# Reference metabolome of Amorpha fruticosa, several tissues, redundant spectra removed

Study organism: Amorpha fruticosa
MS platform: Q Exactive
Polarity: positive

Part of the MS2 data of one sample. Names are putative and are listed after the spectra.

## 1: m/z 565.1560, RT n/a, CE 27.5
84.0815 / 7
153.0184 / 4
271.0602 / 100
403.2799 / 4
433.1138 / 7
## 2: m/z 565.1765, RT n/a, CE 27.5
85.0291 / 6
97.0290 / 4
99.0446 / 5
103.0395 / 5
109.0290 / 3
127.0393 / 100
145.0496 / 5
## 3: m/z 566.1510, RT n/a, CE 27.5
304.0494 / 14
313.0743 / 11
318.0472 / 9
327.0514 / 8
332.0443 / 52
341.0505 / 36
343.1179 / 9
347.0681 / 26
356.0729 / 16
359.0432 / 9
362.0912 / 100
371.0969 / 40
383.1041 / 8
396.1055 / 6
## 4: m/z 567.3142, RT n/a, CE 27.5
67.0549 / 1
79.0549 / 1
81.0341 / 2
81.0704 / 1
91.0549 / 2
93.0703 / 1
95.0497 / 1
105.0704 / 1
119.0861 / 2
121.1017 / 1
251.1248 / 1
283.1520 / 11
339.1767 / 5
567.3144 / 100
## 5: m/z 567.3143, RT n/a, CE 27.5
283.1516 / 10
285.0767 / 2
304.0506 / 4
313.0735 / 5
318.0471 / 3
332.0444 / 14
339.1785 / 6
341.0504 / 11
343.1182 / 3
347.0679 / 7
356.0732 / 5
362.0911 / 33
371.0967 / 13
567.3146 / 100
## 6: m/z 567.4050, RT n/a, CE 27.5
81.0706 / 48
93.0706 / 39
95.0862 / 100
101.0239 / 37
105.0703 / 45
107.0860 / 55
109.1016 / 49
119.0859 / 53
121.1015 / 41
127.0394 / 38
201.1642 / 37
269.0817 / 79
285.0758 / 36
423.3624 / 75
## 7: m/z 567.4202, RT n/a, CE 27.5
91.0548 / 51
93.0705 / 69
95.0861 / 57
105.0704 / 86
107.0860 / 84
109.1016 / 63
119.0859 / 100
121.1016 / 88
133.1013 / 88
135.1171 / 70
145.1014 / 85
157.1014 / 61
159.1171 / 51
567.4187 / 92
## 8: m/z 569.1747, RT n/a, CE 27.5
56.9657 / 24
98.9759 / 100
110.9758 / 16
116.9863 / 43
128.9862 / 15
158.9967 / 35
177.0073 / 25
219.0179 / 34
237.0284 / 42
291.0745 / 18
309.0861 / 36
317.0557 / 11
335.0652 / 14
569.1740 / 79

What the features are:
1 (565.1560): Formula C26H28O14 ([M+H]+), rings plus double bonds: 13. No structure assigned.
Peaks:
271.0602: C15H11O5+
433.1138: C21H21O10+
2 (565.1765): The ion is C23H33O16+.
Peaks:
85.0291: C4H5O2+
99.0446: C5H7O2+
103.0395: C4H7O3+
127.0393: C6H7O3+
145.0496: C6H9O4+
3 (566.1510): Unassigned.
4 (567.3142): Likely formula C28H48O10 ([M+Na]+, ion C28H48NaO10+).
Peaks:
67.0549: C5H7+
79.0549: C6H7+
81.0341: C5H5O+
81.0704: C6H9+
91.0549: C7H7+
93.0703: C7H9+
95.0497: C6H7O+
105.0704: C8H9+
119.0861: C9H11+
121.1017: C9H13+
251.1248: C12H20NaO4+
283.1520: C13H24NaO5+
567.3144: precursor
5 (567.3143): Unknown.
6 (567.4050): The ion is C36H55O5+. Likely class: Prenol lipids.
Peaks:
81.0706: C6H9+
93.0706: C7H9+
95.0862: C7H11+
101.0239: C4H5O3+
105.0703: C8H9+
107.0860: C8H11+
109.1016: C8H13+
119.0859: C9H11+
121.1015: C9H13+
127.0394: C6H7O3+
201.1642: C15H21+
269.0817: C16H13O4+
285.0758: C16H13O5+
423.3624: C30H47O+
7 (567.4202): Likely formula C40H54O2 ([M+H]+, ion C40H55O2+). Likely class: Prenol lipids.
Structure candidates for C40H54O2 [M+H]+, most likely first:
Diatoxanthin, CC(C#CC1=C(C)CC(O)CC1(C)C)=CC=CC(C)=CC=CC=C(C)C=CC=C(C)C=CC1=C(C)CC(O)CC1(C)C, p=0.11
none of these, p=0.89
Peaks:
91.0548: C7H7+
93.0705: C7H9+
95.0861: C7H11+
105.0704: C8H9+
107.0860: C8H11+
109.1016: C8H13+
119.0859: C9H11+
121.1016: C9H13+
133.1013: C10H13+
135.1171: C10H15+
145.1014: C11H13+
157.1014: C12H13+
159.1171: C12H15+
567.4187: precursor
8 (569.1747): Not annotated.
